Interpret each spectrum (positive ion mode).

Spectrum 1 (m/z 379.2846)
{"peaks": [[347.258,100,"C22H35O3+ (CH4O lost)"],[379.284,31,"precursor"],[69.070,27,"C5H9+"],[209.154,22,"C13H21O2+ (C10H18O2 lost)"],[107.085,17,"C8H11+"],[101.096,16,"C6H13O+"],[181.159,11,"C12H21O+ (C11H18O3 lost)"],[135.081,11,"C9H11O+"],[177.128,10,"C12H17O+"],[291.194,9],[121.101,8],[81.070,7,"C6H9+"],[135.117,7,"C10H15+"],[149.133,7,"C11H17+"],[93.070,7,"C7H9+"],[179.143,6,"C12H19O+"],[95.086,6,"C7H11+"],[165.091,5,"C10H13O2+"],[57.070,5,"C4H9+"],[191.143,5,"C13H19O+ (C10H20O3 lost)"],[123.080,5,"C8H11O+"],[139.076,4,"C8H11O2+"],[338.341,4],[147.117,4],[83.086,4],[105.070,4],[133.102,4],[109.065,4]]}
Best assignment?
Ion formula C23H39O4+; adduct and structure open. It comes off at 11.1 min.

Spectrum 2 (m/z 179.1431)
{"peaks": [[179.143,100,"precursor"],[81.070,57,"C6H9+ (C6H10O lost)"],[95.086,54,"C7H11+ (C5H8O lost)"],[161.133,37,"C12H17+ (H2O lost)"],[67.055,35,"C5H7+ (C7H12O lost)"],[119.086,29,"C9H11+ (C3H8O lost)"],[155.975,28],[79.054,24,"C6H7+ (C6H12O lost)"],[93.070,19,"C7H9+ (C5H10O lost)"],[97.065,19,"C6H9O+ (C6H10 lost)"],[133.101,18,"C10H13+ (C2H6O lost)"],[91.054,15,"C7H7+ (C5H12O lost)"],[83.049,14,"C5H7O+ (C7H12 lost)"],[109.101,14,"C8H13+ (C4H6O lost)"],[105.070,13,"C8H9+ (C4H10O lost)"],[83.086,12,"C6H11+ (C6H8O lost)"],[113.096,9,"C7H13O+ (C5H6 lost)"],[55.055,9,"C4H7+ (C8H12O lost)"],[137.964,8],[135.117,8,"C10H15+ (C2H4O lost)"],[97.102,7,"C7H13+ (C5H6O lost)"],[121.101,7],[69.070,7,"C5H9+ (C7H10O lost)"],[102.948,5],[114.949,5],[128.951,5],[95.049,5,"C6H7O+ (C6H12 lost)"],[126.972,4]]}
What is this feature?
Ion formula C12H19O+; adduct and structure open. It comes off at 11.2 min.

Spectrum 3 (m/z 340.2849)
{"peaks": [[277.217,100,"C18H29O2+ (C2H9NO lost)"],[295.227,14,"C18H31O3+ (C2H7N lost)"],[151.112,10,"C10H15O+ (C10H23NO2 lost)"],[81.070,7,"C6H9+"],[161.133,7,"C12H17+ (C8H21NO3 lost)"],[107.085,6,"C8H11+"],[93.070,6,"C7H9+"],[241.196,6,"C18H25+ (C2H13NO3 lost)"],[95.049,5,"C6H7O+"],[135.117,5,"C10H15+"],[149.133,5,"C11H17+ (C9H21NO3 lost)"],[147.117,4,"C11H15+ (C9H23NO3 lost)"],[133.101,4,"C10H13+"],[95.086,4],[231.210,3],[67.055,3],[79.055,3],[125.096,3],[259.206,3],[83.086,3],[105.070,3],[69.070,3],[207.138,3],[163.149,3],[121.102,2],[109.101,2],[91.054,2],[185.133,2]]}
What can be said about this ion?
C20H38NO3+; most likely C20H34O3 as [M+NH4]+. No structure assigned. It comes off at 11.3 min.

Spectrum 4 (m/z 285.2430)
{"peaks": [[95.086,100,"C7H11+ (C10H22O3 lost)"],[81.070,68,"C6H9+"],[109.101,66,"C8H13+ (C9H20O3 lost)"],[97.101,51,"C7H13+ (C10H20O3 lost)"],[83.086,50,"C6H11+"],[285.243,43,"precursor"],[69.070,41,"C5H9+"],[123.117,30,"C9H15+ (C8H18O3 lost)"],[67.055,29,"C5H7+"],[111.117,21,"C8H15+ (C9H18O3 lost)"],[55.055,20,"C4H7+"],[249.222,19],[135.117,18,"C10H15+ (C7H18O3 lost)"],[57.070,16,"C4H9+"],[149.133,14,"C11H17+ (C6H16O3 lost)"],[267.232,13,"C17H31O2+ (H2O lost)"],[231.212,12],[137.133,11,"C10H17+ (C7H16O3 lost)"],[71.049,10,"C4H7O+"],[221.226,9],[93.070,9,"C7H9+ (C10H24O3 lost)"],[121.101,9],[71.086,8,"C5H11+"],[161.133,8],[107.086,7,"C8H11+ (C9H22O3 lost)"],[85.065,7,"C5H9O+"],[57.034,7,"C3H5O+"],[125.133,7]]}
What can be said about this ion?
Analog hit: MG 18:1 | [M+H-H2O]+ | delta -54.0470 | -C4H6. Ion formula C17H33O3+. The link is tentative. It comes off at 11.3 min.

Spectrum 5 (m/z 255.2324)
{"peaks": [[255.232,100,"precursor"],[95.086,26,"C7H11+ (C9H20O2 lost)"],[81.070,23,"C6H9+ (C10H22O2 lost)"],[109.101,14,"C8H13+ (C8H18O2 lost)"],[69.070,13,"C5H9+ (C11H22O2 lost)"],[83.086,13,"C6H11+ (C10H20O2 lost)"],[123.117,12,"C9H15+ (C7H16O2 lost)"],[97.101,10,"C7H13+ (C9H18O2 lost)"],[135.117,9,"C10H15+ (C6H16O2 lost)"],[67.055,9,"C5H7+ (C11H24O2 lost)"],[107.086,8,"C8H11+ (C8H20O2 lost)"],[55.055,7,"C4H7+"],[121.101,6],[93.070,6,"C7H9+ (C9H22O2 lost)"],[149.133,6],[137.132,5,"C10H17+ (C6H14O2 lost)"],[71.050,5,"C4H7O+ (C12H24O lost)"],[57.070,4,"C4H9+ (C12H22O2 lost)"],[163.148,4],[111.117,3,"C8H15+ (C8H16O2 lost)"],[219.211,3,"C16H27+ (2 H2O lost)"],[237.221,2,"C16H29O+ (H2O lost)"],[79.054,2,"C6H7+ (C10H24O2 lost)"],[177.164,2,"C13H21+ (C3H10O2 lost)"],[71.086,2,"C5H11+ (C11H20O2 lost)"],[85.065,2,"C5H9O+ (C11H22O lost)"],[99.081,2,"C6H11O+ (C10H20O lost)"],[214.216,1]]}
Identity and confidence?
Ion formula C16H31O2+; adduct and structure open. It comes off at 11.3 min.

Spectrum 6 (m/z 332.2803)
{"peaks": [[109.065,100,"C7H9O+"],[81.070,41,"C6H9+"],[95.086,37,"C7H11+"],[221.190,32,"C15H25O+ (C3H13NO3 lost)"],[71.086,30,"C5H11+"],[57.070,24,"C4H9+"],[85.101,15,"C6H13+"],[67.055,14,"C5H7+"],[109.101,11,"C8H13+"],[95.049,10,"C6H7O+"],[155.143,10,"C10H19O+ (C8H19NO3 lost)"],[97.065,10,"C6H9O+"],[99.044,9,"C5H7O2+"],[93.070,9,"C7H9+"],[71.050,9,"C4H7O+"],[69.070,8,"C5H9+"],[261.223,8,"C18H29O+ (H9NO3 lost)"],[127.076,8,"C7H11O2+"],[85.065,7,"C5H9O+"],[121.101,7],[83.086,7,"C6H11+"],[107.086,7,"C8H11+"],[121.065,7,"C8H9O+"],[203.180,7,"C15H23+ (C3H15NO4 lost)"],[279.231,7,"C18H31O2+ (2 H2O + NH3 lost)"],[79.055,7,"C6H7+"],[137.132,6,"C10H17+ (C8H21NO4 lost)"],[91.054,6,"C7H7+"]]}
Identity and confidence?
C18H38NO4+; most likely C18H34O4 as [M+NH4]+. No structure assigned. It comes off at 11.4 min.

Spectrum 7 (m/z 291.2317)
{"peaks": [[135.117,100,"C10H15+ (C9H16O2 lost)"],[93.070,98,"C7H9+ (C12H22O2 lost)"],[291.232,85,"precursor"],[121.101,81],[107.086,75,"C8H11+ (C11H20O2 lost)"],[79.055,62,"C6H7+"],[149.133,62,"C11H17+ (C8H14O2 lost)"],[81.070,52,"C6H9+"],[95.086,42,"C7H11+ (C12H20O2 lost)"],[67.055,36,"C5H7+"],[109.101,30,"C8H13+ (C11H18O2 lost)"],[133.101,29,"C10H13+ (C9H18O2 lost)"],[147.116,20,"C11H15+ (C8H16O2 lost)"],[119.086,19,"C9H11+ (C10H20O2 lost)"],[69.071,17,"C5H9+"],[105.070,16,"C8H9+ (C11H22O2 lost)"],[259.207,14],[163.149,14,"C12H19+ (C7H12O2 lost)"],[161.134,13,"C12H17+ (C7H14O2 lost)"],[83.086,13,"C6H11+"],[91.055,13,"C7H7+"],[55.055,12,"C4H7+"],[159.117,12,"C12H15+ (C7H16O2 lost)"],[163.113,9,"C11H15O+ (C8H16O lost)"],[177.128,8,"C12H17O+ (C7H14O lost)"],[217.196,8,"C16H25+ (C3H6O2 lost)"],[145.102,8,"C11H13+ (C8H18O2 lost)"],[97.102,8,"C7H13+ (C12H18O2 lost)"]]}
What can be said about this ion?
Ion formula C19H31O2+; adduct and structure open. Likely class: Fatty Acyls. It comes off at 11.4 min.

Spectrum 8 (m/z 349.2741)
{"peaks": [[349.274,100,"precursor"],[179.143,59,"C12H19O+ (C10H18O2 lost)"],[123.081,16,"C8H11O+"],[293.211,16,"C18H29O3+ (C4H8 lost)"],[308.159,7],[331.263,7,"C22H35O2+ (H2O lost)"],[95.086,6,"C7H11+"],[81.070,4,"C6H9+"],[69.070,4,"C5H9+"],[230.003,4],[107.085,4,"C8H11+"],[229.002,3],[121.101,3],[71.086,3,"C5H11+"],[67.054,3,"C5H7+"],[109.101,3,"C8H13+"],[159.117,3,"C12H15+ (C10H22O3 lost)"],[147.117,3,"C11H15+"],[111.044,2,"C6H7O2+"],[285.118,2],[135.118,2],[93.070,2],[109.065,2],[133.101,2],[149.133,2],[57.071,2],[240.059,2],[99.080,2]]}
Identity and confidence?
Ion formula C22H37O3+; adduct and structure open. It comes off at 11.4 min.

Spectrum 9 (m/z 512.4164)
{"peaks": [[89.060,100,"C4H9O2+"],[133.086,69,"C6H13O3+"],[256.264,60,"C16H34NO+"],[283.264,47],[327.202,44,"C14H31O8+ (C12H27N lost)"],[177.112,13,"C8H17O4+"],[88.076,7],[59.050,6,"C3H7O+"],[102.092,5],[57.070,4,"C4H9+"],[87.044,4],[100.042,3],[138.065,3],[81.070,3]]}
What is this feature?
Ion formula C26H58NO8+; adduct and structure open. Likely class: Organooxygen compounds. It comes off at 11.4 min.

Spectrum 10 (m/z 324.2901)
{"peaks": [[62.061,100,"C2H8NO+"],[324.290,19,"precursor"],[81.070,10,"C6H9+"],[95.086,10,"C7H11+"],[67.055,6,"C5H7+"],[69.070,5,"C5H9+"],[109.101,5,"C8H13+"],[306.280,5,"C20H36NO+ (H2O lost)"],[97.101,4,"C7H13+"],[307.263,4,"C20H35O2+ (NH3 lost)"],[83.086,4,"C6H11+"],[57.070,4],[265.253,4],[71.086,4],[135.117,3],[247.242,3],[121.101,3],[107.086,3],[149.132,3],[55.055,3],[93.070,3],[245.226,3],[123.117,3],[85.101,2]]}
Identity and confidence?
[M+H]+ of NAE 18:2, C20H37NO2. It comes off at 11.5 min.

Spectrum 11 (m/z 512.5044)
{"peaks": [[283.264,100,"C18H35O2+"],[256.264,94,"C16H34NO+"],[512.505,73,"precursor"],[59.050,16,"C3H7O+"],[311.293,11],[102.091,11,"C5H12NO+"],[88.076,10,"C4H10NO+"],[228.233,10,"C14H30NO+"],[89.060,10],[117.091,6,"C6H13O2+"],[274.275,6,"C16H36NO2+"],[70.066,5,"C4H8N+"],[105.070,5,"C8H9+"],[57.034,5,"C3H5O+"],[81.070,4,"C6H9+"],[145.180,4],[301.840,4],[87.044,4],[425.138,4]]}
What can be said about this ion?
Ion formula C32H66NO3+; adduct and structure open. It comes off at 11.5 min.

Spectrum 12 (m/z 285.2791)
{"peaks": [[95.086,100,"C7H11+ (C11H26O2 lost)"],[109.101,83,"C8H13+ (C10H24O2 lost)"],[83.086,73,"C6H11+"],[81.070,72,"C6H9+"],[97.101,67,"C7H13+ (C11H24O2 lost)"],[123.117,33,"C9H15+ (C9H22O2 lost)"],[69.070,32,"C5H9+"],[111.117,29,"C8H15+ (C10H22O2 lost)"],[67.055,28,"C5H7+"],[249.258,22,"C18H33+ (2 H2O lost)"],[267.269,20,"C18H35O+ (H2O lost)"],[57.070,18,"C4H9+"],[55.055,17,"C4H7+"],[137.133,11,"C10H17+ (C8H20O2 lost)"],[71.086,8,"C5H11+"],[151.149,8,"C11H19+ (C7H18O2 lost)"],[239.238,8,"C16H31O+ (C2H6O lost)"],[71.050,6,"C4H7O+"],[85.102,6,"C6H13+"],[165.164,6],[133.095,6],[193.195,5],[118.847,5],[54.895,5],[69.067,5]]}
Identity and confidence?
Ion formula C18H37O2+; adduct and structure open. Likely class: Fatty Acyls. It comes off at 11.6 min.

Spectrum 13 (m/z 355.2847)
{"peaks": [[319.264,100,"C21H35O2+ (2 H2O lost)"],[355.284,59,"precursor"],[121.101,43],[81.070,34,"C6H9+"],[135.117,34,"C10H15+"],[95.086,31,"C7H11+"],[109.101,26,"C8H13+"],[93.070,24,"C7H9+"],[67.055,20,"C5H7+"],[97.102,20,"C7H13+"],[107.086,18],[83.086,18,"C6H11+"],[69.071,17,"C5H9+"],[123.117,14,"C9H15+"],[337.275,13,"C21H37O3+ (H2O lost)"],[149.134,11,"C11H17+"],[133.102,11,"C10H13+"],[301.252,11,"C21H33O+ (3 H2O lost)"],[273.258,10],[119.086,10,"C9H11+"],[291.269,10],[308.901,9],[111.117,9],[71.086,8,"C5H11+"],[57.071,8,"C4H9+"],[79.055,7,"C6H7+"],[163.149,7],[175.148,6,"C13H19+ (C8H20O4 lost)"]]}
What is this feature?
Level 3: related to the [M+H-H2O]+ ion of Carboprost, CCCCCC(C)(O)C=CC1C(O)CC(O)C1CC=CCCCC(=O)O, with +H4 (+4.0313 Da). Ion formula C21H39O4+. The scaffold is a hypothesis. It comes off at 11.6 min.

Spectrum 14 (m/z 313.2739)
{"peaks": [[95.086,100,"C7H11+"],[109.101,73,"C8H13+"],[81.070,71,"C6H9+"],[83.086,70,"C6H11+"],[97.101,56,"C7H13+"],[69.070,37,"C5H9+"],[123.117,35,"C9H15+ (C10H22O3 lost)"],[111.117,30,"C8H15+"],[67.055,25,"C5H7+"],[277.253,23,"C19H33O+ (2 H2O lost)"],[57.070,20,"C4H9+"],[55.055,20,"C4H7+"],[313.274,17,"precursor"],[121.101,13],[71.086,12,"C5H11+"],[137.133,12,"C10H17+ (C9H20O3 lost)"],[249.258,12,"C18H33+ (CH2O2 + H2O lost)"],[295.263,11,"C19H35O2+ (H2O lost)"],[135.117,9,"C10H15+ (C9H22O3 lost)"],[107.086,8,"C8H11+"],[163.148,8,"C12H19+ (C7H18O3 lost)"],[259.243,8,"C19H31+ (3 H2O lost)"],[125.133,8,"C9H17+ (C10H20O3 lost)"],[177.164,7],[71.049,7,"C4H7O+"],[151.148,6,"C11H19+ (C8H18O3 lost)"],[149.133,6,"C11H17+ (C8H20O3 lost)"],[93.070,6,"C7H9+"]]}
Annotation?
C19H37O3+; most likely C19H36O3 as [M+H]+. No structure assigned. It comes off at 11.6 min.

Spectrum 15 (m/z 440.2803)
{"peaks": [[440.280,100,"precursor"],[298.181,19,"C19H24NO2+ (C8H14O2 lost)"],[394.275,13,"C26H36NO2+ (CH2O2 lost)"],[242.117,10,"C15H16NO2+ (C12H22O2 lost)"],[74.097,7,"C4H12N+"],[150.128,6,"C10H16N+"],[422.271,5,"C27H36NO3+ (H2O lost)"],[298.691,4],[91.055,4,"C7H7+"],[252.175,4,"C18H22N+ (C9H16O4 lost)"],[182.098,3],[131.050,3,"C9H7O+"],[135.158,3],[86.976,3]]}
Best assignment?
Ion formula C27H38NO4+; adduct and structure open. It comes off at 11.6 min.

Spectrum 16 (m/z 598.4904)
{"peaks": [[89.060,100],[133.086,77],[371.229,46,"C16H35O9+"],[177.112,24],[113.969,7],[240.828,7],[104.861,6],[89.975,6],[60.899,5],[54.008,5]]}
Which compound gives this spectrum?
C31H68NO9+; most likely C31H64O9 as [M+NH4]+. No structure assigned. It comes off at 11.6 min.
Structure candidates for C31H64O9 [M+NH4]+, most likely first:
- CCCCCCCCCCCCCCCOCCOCCOCCOCCOCCOCCOCCOCCO, p=0.26
- CCCCCCCCCCCCCC(C)OCCOCCOCCOCCOCCOCCOCCOCCO (in silico), p=0.05
- CC(C)CCCC(C)CCCC(C)CCOCCOCCOCCOCCOCCOCCOCCOCCO, p=0.04
- not listed, p=0.65

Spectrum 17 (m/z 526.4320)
{"peaks": [[89.060,100],[133.086,75],[327.202,45,"C14H31O8+ (C13H29N lost)"],[177.112,14],[239.148,4],[107.070,3],[283.176,3]]}
Which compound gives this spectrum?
C27H60NO8+; most likely C27H56O8 as [M+NH4]+. No structure assigned. Likely class: Organooxygen compounds. It comes off at 11.6 min.
Structure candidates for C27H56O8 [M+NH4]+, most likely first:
- CCCCCCCCCCCCCOCCOCCOCCOCCOCCOCCOCCO, p=0.19
- CCCCCCCCCCCC(C)OCCOCCOCCOCCOCCOCCOCCO (in silico), p=0.10
- not listed, p=0.71

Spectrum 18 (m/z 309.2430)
{"peaks": [[277.217,100,"C18H29O2+ (CH4O lost)"],[151.112,48,"C10H15O+ (C9H18O2 lost)"],[95.049,32,"C6H7O+"],[81.070,28,"C6H9+"],[93.070,27,"C7H9+"],[67.055,25,"C5H7+"],[107.086,23,"C8H11+"],[69.070,22,"C5H9+"],[133.101,20,"C10H13+ (C9H20O3 lost)"],[81.034,18,"C5H5O+"],[109.101,17,"C8H13+"],[95.086,16,"C7H11+"],[79.054,14,"C6H7+"],[161.133,14,"C12H17+ (C7H16O3 lost)"],[97.101,13,"C7H13+"],[203.128,13],[125.096,13,"C8H13O+ (C11H20O2 lost)"],[105.070,12,"C8H9+"],[165.128,12,"C11H17O+ (C8H16O2 lost)"],[147.117,12,"C11H15+ (C8H18O3 lost)"],[231.211,12,"C17H27+ (C2H6O3 lost)"],[123.117,12,"C9H15+ (C10H18O3 lost)"],[83.086,11,"C6H11+"],[91.054,11,"C7H7+"],[71.086,10,"C5H11+"],[241.196,10,"C18H25+ (CH8O3 lost)"],[121.101,10],[135.081,10,"C9H11O+ (C10H22O2 lost)"]]}
Best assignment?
Ion formula C19H33O3+; adduct and structure open. Likely class: Fatty Acyls. It comes off at 11.7 min.

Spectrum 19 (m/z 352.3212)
{"peaks": [[335.295,100,"C22H39O2+ (NH3 lost)"],[95.086,79,"C7H11+"],[81.070,78,"C6H9+"],[109.101,49,"C8H13+"],[67.055,44,"C5H7+"],[352.322,32,"precursor"],[123.117,25,"C9H15+"],[83.086,22,"C6H11+"],[137.132,19,"C10H17+"],[71.086,18,"C5H11+"],[69.070,17,"C5H9+"],[57.070,17,"C4H9+"],[121.101,11],[97.101,11,"C7H13+"],[317.285,11],[135.117,10,"C10H15+"],[195.175,8,"C13H23O+ (C9H19NO lost)"],[161.132,8,"C12H17+ (C10H25NO2 lost)"],[311.253,7],[299.275,6,"C22H35+ (2 H2O + NH3 lost)"],[133.101,6,"C10H13+"],[141.127,6,"C9H17O+"],[159.117,6,"C12H15+ (C10H27NO2 lost)"],[55.055,6,"C4H7+"],[107.085,6,"C8H11+"],[97.065,5,"C6H9O+"],[149.133,5,"C11H17+"],[151.149,5,"C11H19+"]]}
Identity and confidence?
Ion formula C22H42NO2+; adduct and structure open. It comes off at 11.7 min.

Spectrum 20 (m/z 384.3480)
{"peaks": [[338.342,100,"C22H44NO+ (CH2O2 lost)"],[97.101,30,"C7H13+"],[321.316,26,"C22H41O+ (CH5NO2 lost)"],[83.086,24,"C6H11+"],[95.086,20,"C7H11+"],[69.070,20,"C5H9+"],[303.305,18,"C22H39+ (CH7NO3 lost)"],[81.070,17,"C6H9+"],[111.117,16,"C8H15+"],[57.070,15,"C4H9+"],[135.117,14,"C10H15+"],[149.133,11,"C11H17+"],[109.101,10,"C8H13+"],[121.101,10],[100.076,10,"C5H10NO+"],[123.117,9,"C9H15+"],[71.086,9,"C5H11+"],[85.101,8,"C6H13+"],[114.091,7,"C6H12NO+"],[55.055,7,"C4H7+"],[97.065,7,"C6H9O+"],[163.148,6,"C12H19+"],[107.086,6,"C8H11+"],[67.055,6,"C5H7+"],[111.081,6,"C7H11O+"],[128.108,6,"C7H14NO+"],[142.123,5,"C8H16NO+"],[139.112,5,"C9H15O+"]]}
Annotation?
C23H46NO3+; most likely C23H45NO3 as [M+H]+. No structure assigned. It comes off at 12.2 min.
Structure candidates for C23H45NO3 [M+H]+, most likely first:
- 23-amino-23-oxotricosanoic acid, NC(=O)CCCCCCCCCCCCCCCCCCCCCC(=O)O, p=0.14
- not listed, p=0.86

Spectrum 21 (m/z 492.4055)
{"peaks": [[74.097,100],[71.086,11,"C5H11+"],[85.101,11,"C6H13+"],[57.071,8,"C4H9+"],[149.024,6,"C8H5O3+"],[59.061,4],[265.810,3],[327.819,2],[180.976,2],[82.061,2]]}
Annotation?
Ion formula C30H54NO4+; adduct and structure open. Likely class: Benzene and substituted derivatives. It comes off at 12.4 min.

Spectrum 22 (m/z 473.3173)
{"peaks": [[361.193,100,"C21H30O3P+ (C8H16 lost)"],[417.254,48,"C25H38O3P+ (C4H8 lost)"],[305.131,40,"C17H22O3P+ (C12H24 lost)"],[249.068,24,"C13H14O3P+"],[473.318,11,"precursor"],[362.164,5],[167.082,4],[90.062,4],[50.026,4]]}
Best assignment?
C29H46O3P+; most likely C29H45O3P as [M+H]+. No structure assigned. Likely class: Benzene and substituted derivatives. It comes off at 12.5 min.
Structure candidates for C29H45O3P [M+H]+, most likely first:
- CC(C)(C)c1ccc(OP(C)(=O)Oc2ccc(C(C)(C)C)cc2C(C)(C)C)c(C(C)(C)C)c1, p=0.25
- bis(2,4-ditert-butylphenyl) methyl phosphite, COP(Oc1ccc(C(C)(C)C)cc1C(C)(C)C)Oc1ccc(C(C)(C)C)cc1C(C)(C)C, p=0.14
- Cc1cc(C(C)(C)C)c(OP(O)Oc2ccc(C(C)(C)C)cc2C(C)(C)C)c(C(C)(C)C)c1, p=0.11
- not listed, p=0.50

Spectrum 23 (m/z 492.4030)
{"peaks": [[74.097,100],[149.024,18,"C8H5O3+"],[85.102,14,"C6H13+"],[59.061,13],[71.086,11,"C5H11+"],[57.071,11,"C4H9+"],[91.886,6],[482.386,5],[192.836,5],[301.172,5],[239.773,5],[193.045,5]]}
What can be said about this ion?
Ion formula C30H54NO4+; adduct and structure open. It comes off at 13.1 min.

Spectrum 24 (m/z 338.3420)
{"peaks": [[338.342,100,"precursor"],[83.086,51,"C6H11+"],[97.101,50,"C7H13+"],[321.314,41],[303.305,39,"C22H39+ (H2O + NH3 lost)"],[69.070,39,"C5H9+"],[57.071,36,"C4H9+"],[109.101,29,"C8H13+"],[71.086,26,"C5H11+"],[111.117,26,"C8H15+"],[95.086,25,"C7H11+"],[81.070,24,"C6H9+"],[149.133,23,"C11H17+ (C11H27NO lost)"],[55.055,22,"C4H7+"],[85.101,19,"C6H13+"],[121.101,18],[114.092,18,"C6H12NO+"],[100.076,18,"C5H10NO+"],[135.117,17,"C10H15+"],[97.065,15,"C6H9O+"],[111.080,12,"C7H11O+"],[93.070,12,"C7H9+"],[163.149,11,"C12H19+ (C10H25NO lost)"],[128.107,11,"C7H14NO+"],[123.117,10,"C9H15+"],[67.055,9,"C5H7+"],[125.097,8,"C8H13O+"],[268.800,7]]}
Best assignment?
[M+H]+ of FA 22:1 amide, C22H43NO. It comes off at 13.4 min.

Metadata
Instrument: Q Exactive
Extract: methanol-water 1:1
Material: Tomato
Method: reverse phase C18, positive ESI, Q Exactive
Project: Burger ingredients common human diet
